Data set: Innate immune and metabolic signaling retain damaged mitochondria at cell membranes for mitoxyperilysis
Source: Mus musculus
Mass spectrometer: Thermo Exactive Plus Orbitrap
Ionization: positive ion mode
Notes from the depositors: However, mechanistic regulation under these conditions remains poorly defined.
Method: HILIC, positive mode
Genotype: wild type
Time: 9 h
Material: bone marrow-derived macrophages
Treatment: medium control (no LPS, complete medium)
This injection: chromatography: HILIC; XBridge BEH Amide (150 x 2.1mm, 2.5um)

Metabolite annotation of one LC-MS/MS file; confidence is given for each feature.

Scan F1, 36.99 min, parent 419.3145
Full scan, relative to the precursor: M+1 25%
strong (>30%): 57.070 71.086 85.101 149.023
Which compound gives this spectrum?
The ion is best explained as C26H43O4+.
Peak assignments: 57.070: C4H9+; 71.086: C5H11+; 85.101: C6H13+; 149.023: C8H5O3+

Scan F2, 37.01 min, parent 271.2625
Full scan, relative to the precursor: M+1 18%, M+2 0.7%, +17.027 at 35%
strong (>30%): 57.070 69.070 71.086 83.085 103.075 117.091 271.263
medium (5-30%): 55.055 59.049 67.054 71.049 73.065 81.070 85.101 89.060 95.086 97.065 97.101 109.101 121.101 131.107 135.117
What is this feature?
The ion is C17H35O2+. Estimated probability 1.00.
Peak assignments: 55.055: C4H7+; 57.070: C4H9+; 59.049: C3H7O+; 67.054: C5H7+; 69.070: C5H9+; 71.049: C4H7O+; 71.086: C5H11+; 73.065: C4H9O+ (C13H26O lost); 81.070: C6H9+ (C11H26O2 lost); 83.085: C6H11+ (C11H24O2 lost); 85.101: C6H13+ (C11H22O2 lost); 95.086: C7H11+ (C10H24O2 lost); 97.065: C6H9O+ (C11H26O lost); 97.101: C7H13+ (C10H22O2 lost); 103.075: C5H11O2+ (C12H24 lost); 109.101: C8H13+ (C9H22O2 lost); 117.091: C6H13O2+ (C11H22 lost); 121.101: C9H13+ (C8H22O2 lost); 131.107: C7H15O2+ (C10H20 lost); 135.117: C10H15+ (C7H20O2 lost); 271.263: precursor

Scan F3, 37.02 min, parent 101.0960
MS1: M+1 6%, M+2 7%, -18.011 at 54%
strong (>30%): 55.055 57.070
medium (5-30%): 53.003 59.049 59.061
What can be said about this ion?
Likely formula C6H12O ([M+H]+, ion C6H13O+). Estimated probability 0.91.
Peak assignments: 55.055: C4H7+ (C2H6O lost); 57.070: C4H9+ (C2H4O lost); 59.049: C3H7O+ (C3H6 lost)
Chance of each structure: n-Butyl vinyl ether, C=COCCCC as [M+H]+, p=0.16; 2-Butoxyethanol, CCCCOCCO as [M+H-H2O]+, p=0.04; 1-ethenoxy-2-methylpropane, C=COCC(C)C as [M+H]+, p=0.04; 3-methylpentanal, CCC(C)CC=O as [M+H]+, p=0.03; 3,3-Dimethylbutyraldehyde, CC(C)(C)CC=O as [M+H]+, p=0.03; none of these, p=0.70

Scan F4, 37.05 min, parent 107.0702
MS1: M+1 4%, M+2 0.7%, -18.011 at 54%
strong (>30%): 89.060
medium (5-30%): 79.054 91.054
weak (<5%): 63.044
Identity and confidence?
The ion is C4H11O3+. Class: Organooxygen compounds. Estimated probability 1.00.
Peak assignments: 63.044: C2H7O2+ (C2H4O lost); 89.060: C4H9O2+ (H2O lost)

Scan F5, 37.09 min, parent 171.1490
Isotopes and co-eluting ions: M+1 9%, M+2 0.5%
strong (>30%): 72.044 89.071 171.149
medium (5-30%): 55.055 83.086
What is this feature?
Likely formula C9H18N2O ([M+H]+, ion C9H19N2O+). Estimated probability 0.89.
Peak assignments: 55.055: C4H7+ (C5H12N2O lost); 72.044: C3H6NO+ (C6H13N lost); 83.086: C6H11+ (C3H8N2O lost); 89.071: C3H9N2O+ (C6H10 lost); 171.149: precursor
Chance of each structure for C9H18N2O [M+H]+: 3-Cyclohexyl-1,1-dimethylurea, CN(C)C(=O)NC1CCCCC1, p=0.28; none of these, p=0.72

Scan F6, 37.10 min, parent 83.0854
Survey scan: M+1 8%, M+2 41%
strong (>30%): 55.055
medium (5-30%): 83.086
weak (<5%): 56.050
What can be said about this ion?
The ion is C6H11+. Estimated probability 0.99.
Peak assignments: 55.055: C4H7+ (C2H4 lost); 83.086: precursor

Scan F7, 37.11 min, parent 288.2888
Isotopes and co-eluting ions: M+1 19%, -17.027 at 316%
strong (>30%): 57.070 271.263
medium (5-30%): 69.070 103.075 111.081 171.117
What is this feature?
Likely formula C17H34O2 ([M+NH4]+, ion C17H38NO2+). Estimated probability 0.83.
Peak assignments: 57.070: C4H9+; 69.070: C5H9+; 103.075: C5H11O2+ (C12H27N lost); 111.081: C7H11O+ (C10H27NO lost); 271.263: C17H35O2+ (NH3 lost)

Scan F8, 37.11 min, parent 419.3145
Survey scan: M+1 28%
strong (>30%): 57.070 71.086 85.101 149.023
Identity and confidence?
Formula only (level 4): ion C26H43O4+; adduct uncertain.
Peak assignments: 57.070: C4H9+; 71.086: C5H11+; 85.101: C6H13+; 149.023: C8H5O3+

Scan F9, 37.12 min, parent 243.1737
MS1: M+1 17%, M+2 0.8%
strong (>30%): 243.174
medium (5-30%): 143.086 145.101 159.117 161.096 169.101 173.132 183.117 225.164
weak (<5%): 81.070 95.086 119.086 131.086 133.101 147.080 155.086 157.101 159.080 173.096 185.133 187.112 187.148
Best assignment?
The ion is C17H23O+. Estimated probability 1.00.
Peak assignments: 81.070: C6H9+ (C11H14O lost); 95.086: C7H11+ (C10H12O lost); 119.086: C9H11+ (C8H12O lost); 131.086: C10H11+ (C7H12O lost); 133.101: C10H13+ (C7H10O lost); 143.086: C11H11+ (C6H12O lost); 145.101: C11H13+ (C6H10O lost); 147.080: C10H11O+ (C7H12 lost); 155.086: C12H11+ (C5H12O lost); 157.101: C12H13+ (C5H10O lost); 159.080: C11H11O+ (C6H12 lost); 159.117: C12H15+ (C5H8O lost); 161.096: C11H13O+ (C6H10 lost); 169.101: C13H13+ (C4H10O lost); 173.096: C12H13O+ (C5H10 lost); 173.132: C13H17+ (C4H6O lost); 183.117: C14H15+ (C3H8O lost); 185.133: C14H17+ (C3H6O lost); 187.112: C13H15O+ (C4H8 lost); 187.148: C14H19+ (C3H4O lost); 225.164: C17H21+ (H2O lost); 243.174: precursor
Chance of each structure: falcarindiol, C=CC(O)C#CC#CC(O)C=CCCCCCCC as [M+H-H2O]+, p=0.08; 1,1,4a,6-tetramethyl-2,3,4,9a-tetrahydrofluoren-9-one, Cc1ccc2c(c1)C1(C)CCCC(C)(C)C1C2=O as [M+H]+, p=0.05; none of these, p=0.87

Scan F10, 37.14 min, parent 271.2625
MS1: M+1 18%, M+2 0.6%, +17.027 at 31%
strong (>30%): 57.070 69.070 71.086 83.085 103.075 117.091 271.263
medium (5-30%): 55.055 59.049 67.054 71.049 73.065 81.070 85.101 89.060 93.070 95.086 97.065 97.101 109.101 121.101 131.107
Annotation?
The ion is C17H35O2+. Estimated probability 1.00.
Peak assignments: 55.055: C4H7+; 57.070: C4H9+; 59.049: C3H7O+; 67.054: C5H7+; 69.070: C5H9+; 71.049: C4H7O+; 71.086: C5H11+; 73.065: C4H9O+ (C13H26O lost); 81.070: C6H9+ (C11H26O2 lost); 83.085: C6H11+ (C11H24O2 lost); 85.101: C6H13+ (C11H22O2 lost); 93.070: C7H9+ (C10H26O2 lost); 95.086: C7H11+ (C10H24O2 lost); 97.065: C6H9O+ (C11H26O lost); 97.101: C7H13+ (C10H22O2 lost); 103.075: C5H11O2+ (C12H24 lost); 109.101: C8H13+ (C9H22O2 lost); 117.091: C6H13O2+ (C11H22 lost); 121.101: C9H13+ (C8H22O2 lost); 131.107: C7H15O2+ (C10H20 lost); 271.263: precursor

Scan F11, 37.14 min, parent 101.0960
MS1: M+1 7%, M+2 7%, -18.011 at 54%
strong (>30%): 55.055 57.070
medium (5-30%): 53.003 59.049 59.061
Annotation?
Likely formula C6H12O ([M+H]+, ion C6H13O+). Estimated probability 0.91.
Peak assignments: 55.055: C4H7+ (C2H6O lost); 57.070: C4H9+ (C2H4O lost); 59.049: C3H7O+ (C3H6 lost)
Chance of each structure: n-Butyl vinyl ether, C=COCCCC as [M+H]+, p=0.16; 2-Butoxyethanol, CCCCOCCO as [M+H-H2O]+, p=0.04; 1-ethenoxy-2-methylpropane, C=COCC(C)C as [M+H]+, p=0.04; 3-methylpentanal, CCC(C)CC=O as [M+H]+, p=0.03; 3,3-Dimethylbutyraldehyde, CC(C)(C)CC=O as [M+H]+, p=0.03; none of these, p=0.70

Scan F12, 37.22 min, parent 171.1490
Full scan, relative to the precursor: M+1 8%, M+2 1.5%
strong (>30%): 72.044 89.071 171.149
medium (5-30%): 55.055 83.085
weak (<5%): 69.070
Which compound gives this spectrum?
Likely formula C9H18N2O ([M+H]+, ion C9H19N2O+). Estimated probability 0.92.
Peak assignments: 55.055: C4H7+ (C5H12N2O lost); 69.070: C5H9+ (C4H10N2O lost); 72.044: C3H6NO+ (C6H13N lost); 83.085: C6H11+ (C3H8N2O lost); 89.071: C3H9N2O+ (C6H10 lost); 171.149: precursor
Chance of each structure for C9H18N2O [M+H]+: 3-Cyclohexyl-1,1-dimethylurea, CN(C)C(=O)NC1CCCCC1, p=0.49; none of these, p=0.51

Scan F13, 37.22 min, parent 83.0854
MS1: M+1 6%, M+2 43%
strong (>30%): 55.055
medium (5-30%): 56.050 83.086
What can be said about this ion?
The ion is C6H11+. Possibly formed in the source. Estimated probability 0.99.
Peak assignments: 55.055: C4H7+ (C2H4 lost); 83.086: precursor

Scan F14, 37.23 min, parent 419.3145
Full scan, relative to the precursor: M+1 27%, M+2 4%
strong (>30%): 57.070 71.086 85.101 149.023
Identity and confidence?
Formula only (level 4): ion C26H43O4+; adduct uncertain.
Peak assignments: 57.070: C4H9+; 71.086: C5H11+; 85.101: C6H13+; 149.023: C8H5O3+

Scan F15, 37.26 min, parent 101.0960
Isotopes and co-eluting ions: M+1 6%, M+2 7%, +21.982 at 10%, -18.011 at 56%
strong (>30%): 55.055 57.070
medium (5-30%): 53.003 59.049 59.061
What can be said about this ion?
Likely formula C6H12O ([M+H]+, ion C6H13O+). Estimated probability 0.91.
Peak assignments: 55.055: C4H7+ (C2H6O lost); 57.070: C4H9+ (C2H4O lost); 59.049: C3H7O+ (C3H6 lost)
Chance of each structure: n-Butyl vinyl ether, C=COCCCC as [M+H]+, p=0.16; 2-Butoxyethanol, CCCCOCCO as [M+H-H2O]+, p=0.04; 1-ethenoxy-2-methylpropane, C=COCC(C)C as [M+H]+, p=0.04; 3-methylpentanal, CCC(C)CC=O as [M+H]+, p=0.03; 3,3-Dimethylbutyraldehyde, CC(C)(C)CC=O as [M+H]+, p=0.03; none of these, p=0.70

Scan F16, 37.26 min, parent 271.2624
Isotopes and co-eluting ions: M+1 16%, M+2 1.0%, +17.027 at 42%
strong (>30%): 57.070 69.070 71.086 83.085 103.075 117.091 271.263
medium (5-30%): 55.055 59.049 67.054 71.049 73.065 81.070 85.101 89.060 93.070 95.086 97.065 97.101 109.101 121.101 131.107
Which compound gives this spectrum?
The ion is C17H35O2+. Estimated probability 1.00.
Peak assignments: 55.055: C4H7+; 57.070: C4H9+; 59.049: C3H7O+; 67.054: C5H7+; 69.070: C5H9+; 71.049: C4H7O+; 71.086: C5H11+; 73.065: C4H9O+ (C13H26O lost); 81.070: C6H9+ (C11H26O2 lost); 83.085: C6H11+ (C11H24O2 lost); 85.101: C6H13+ (C11H22O2 lost); 93.070: C7H9+ (C10H26O2 lost); 95.086: C7H11+ (C10H24O2 lost); 97.065: C6H9O+ (C11H26O lost); 97.101: C7H13+ (C10H22O2 lost); 103.075: C5H11O2+ (C12H24 lost); 109.101: C8H13+ (C9H22O2 lost); 117.091: C6H13O2+ (C11H22 lost); 121.101: C9H13+ (C8H22O2 lost); 131.107: C7H15O2+ (C10H20 lost); 271.263: precursor

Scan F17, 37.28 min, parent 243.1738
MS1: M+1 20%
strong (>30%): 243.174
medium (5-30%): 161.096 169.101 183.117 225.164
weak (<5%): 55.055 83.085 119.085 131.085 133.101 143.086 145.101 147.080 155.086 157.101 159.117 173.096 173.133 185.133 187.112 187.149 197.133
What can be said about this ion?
The ion is C17H23O+. Estimated probability 1.00.
Peak assignments: 55.055: C4H7+ (C13H16O lost); 83.085: C6H11+ (C11H12O lost); 119.085: C9H11+ (C8H12O lost); 131.085: C10H11+ (C7H12O lost); 133.101: C10H13+ (C7H10O lost); 143.086: C11H11+ (C6H12O lost); 145.101: C11H13+ (C6H10O lost); 147.080: C10H11O+ (C7H12 lost); 155.086: C12H11+ (C5H12O lost); 157.101: C12H13+ (C5H10O lost); 159.117: C12H15+ (C5H8O lost); 161.096: C11H13O+ (C6H10 lost); 169.101: C13H13+ (C4H10O lost); 173.096: C12H13O+ (C5H10 lost); 173.133: C13H17+ (C4H6O lost); 183.117: C14H15+ (C3H8O lost); 185.133: C14H17+ (C3H6O lost); 187.112: C13H15O+ (C4H8 lost); 187.149: C14H19+ (C3H4O lost); 197.133: C15H17+ (C2H6O lost); 225.164: C17H21+ (H2O lost); 243.174: precursor
Chance of each structure: falcarindiol, C=CC(O)C#CC#CC(O)C=CCCCCCCC as [M+H-H2O]+, p=0.08; 1,1,4a,6-tetramethyl-2,3,4,9a-tetrahydrofluoren-9-one, Cc1ccc2c(c1)C1(C)CCCC(C)(C)C1C2=O as [M+H]+, p=0.05; none of these, p=0.87

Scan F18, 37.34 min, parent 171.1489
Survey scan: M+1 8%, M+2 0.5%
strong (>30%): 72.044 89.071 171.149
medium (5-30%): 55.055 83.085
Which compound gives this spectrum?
Likely formula C9H18N2O ([M+H]+, ion C9H19N2O+). Estimated probability 0.92.
Peak assignments: 55.055: C4H7+ (C5H12N2O lost); 72.044: C3H6NO+ (C6H13N lost); 83.085: C6H11+ (C3H8N2O lost); 89.071: C3H9N2O+ (C6H10 lost); 171.149: precursor
Chance of each structure for C9H18N2O [M+H]+: 3-Cyclohexyl-1,1-dimethylurea, CN(C)C(=O)NC1CCCCC1, p=0.49; none of these, p=0.51

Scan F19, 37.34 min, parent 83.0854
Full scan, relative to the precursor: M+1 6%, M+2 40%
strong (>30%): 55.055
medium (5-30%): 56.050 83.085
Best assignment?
The ion is C6H11+. Possibly formed in the source. Estimated probability 0.99.
Peak assignments: 55.055: C4H7+ (C2H4 lost); 83.085: precursor

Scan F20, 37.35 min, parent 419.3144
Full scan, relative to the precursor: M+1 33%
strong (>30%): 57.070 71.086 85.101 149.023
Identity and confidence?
Level 4: C26H43O4+.
Peak assignments: 57.070: C4H9+; 71.086: C5H11+; 85.101: C6H13+; 149.023: C8H5O3+

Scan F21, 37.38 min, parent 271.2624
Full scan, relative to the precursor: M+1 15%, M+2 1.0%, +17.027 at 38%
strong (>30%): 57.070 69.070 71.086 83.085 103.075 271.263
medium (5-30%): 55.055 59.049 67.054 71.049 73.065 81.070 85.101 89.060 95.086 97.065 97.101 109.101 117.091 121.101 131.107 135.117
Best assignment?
The ion is C17H35O2+. Estimated probability 1.00.
Peak assignments: 55.055: C4H7+; 57.070: C4H9+; 59.049: C3H7O+; 67.054: C5H7+; 69.070: C5H9+; 71.049: C4H7O+; 71.086: C5H11+; 73.065: C4H9O+ (C13H26O lost); 81.070: C6H9+ (C11H26O2 lost); 83.085: C6H11+ (C11H24O2 lost); 85.101: C6H13+ (C11H22O2 lost); 95.086: C7H11+ (C10H24O2 lost); 97.065: C6H9O+ (C11H26O lost); 97.101: C7H13+ (C10H22O2 lost); 103.075: C5H11O2+ (C12H24 lost); 109.101: C8H13+ (C9H22O2 lost); 117.091: C6H13O2+ (C11H22 lost); 121.101: C9H13+ (C8H22O2 lost); 131.107: C7H15O2+ (C10H20 lost); 135.117: C10H15+ (C7H20O2 lost); 271.263: precursor

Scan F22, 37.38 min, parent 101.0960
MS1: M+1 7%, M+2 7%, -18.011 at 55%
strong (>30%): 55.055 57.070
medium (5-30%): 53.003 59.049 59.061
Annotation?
Likely formula C6H12O ([M+H]+, ion C6H13O+). Estimated probability 0.91.
Peak assignments: 55.055: C4H7+ (C2H6O lost); 57.070: C4H9+ (C2H4O lost); 59.049: C3H7O+ (C3H6 lost)
Chance of each structure: n-Butyl vinyl ether, C=COCCCC as [M+H]+, p=0.16; 2-Butoxyethanol, CCCCOCCO as [M+H-H2O]+, p=0.04; 1-ethenoxy-2-methylpropane, C=COCC(C)C as [M+H]+, p=0.04; 3-methylpentanal, CCC(C)CC=O as [M+H]+, p=0.03; 3,3-Dimethylbutyraldehyde, CC(C)(C)CC=O as [M+H]+, p=0.03; none of these, p=0.70

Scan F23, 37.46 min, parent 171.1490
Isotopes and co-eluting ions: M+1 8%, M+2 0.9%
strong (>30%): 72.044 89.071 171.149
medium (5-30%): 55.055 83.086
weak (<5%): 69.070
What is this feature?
Likely formula C9H18N2O ([M+H]+, ion C9H19N2O+). Estimated probability 0.92.
Peak assignments: 55.055: C4H7+ (C5H12N2O lost); 69.070: C5H9+ (C4H10N2O lost); 72.044: C3H6NO+ (C6H13N lost); 83.086: C6H11+ (C3H8N2O lost); 89.071: C3H9N2O+ (C6H10 lost); 171.149: precursor
Chance of each structure for C9H18N2O [M+H]+: 3-Cyclohexyl-1,1-dimethylurea, CN(C)C(=O)NC1CCCCC1, p=0.49; none of these, p=0.51

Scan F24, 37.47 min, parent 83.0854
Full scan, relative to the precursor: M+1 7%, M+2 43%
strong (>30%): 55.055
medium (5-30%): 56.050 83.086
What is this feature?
The ion is C6H11+. Possibly formed in the source. Estimated probability 0.99.
Peak assignments: 55.055: C4H7+ (C2H4 lost); 83.086: precursor

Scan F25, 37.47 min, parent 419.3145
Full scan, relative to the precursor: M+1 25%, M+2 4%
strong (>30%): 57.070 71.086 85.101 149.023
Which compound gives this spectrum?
The ion is best explained as C26H43O4+.
Peak assignments: 57.070: C4H9+; 71.086: C5H11+; 85.101: C6H13+; 149.023: C8H5O3+
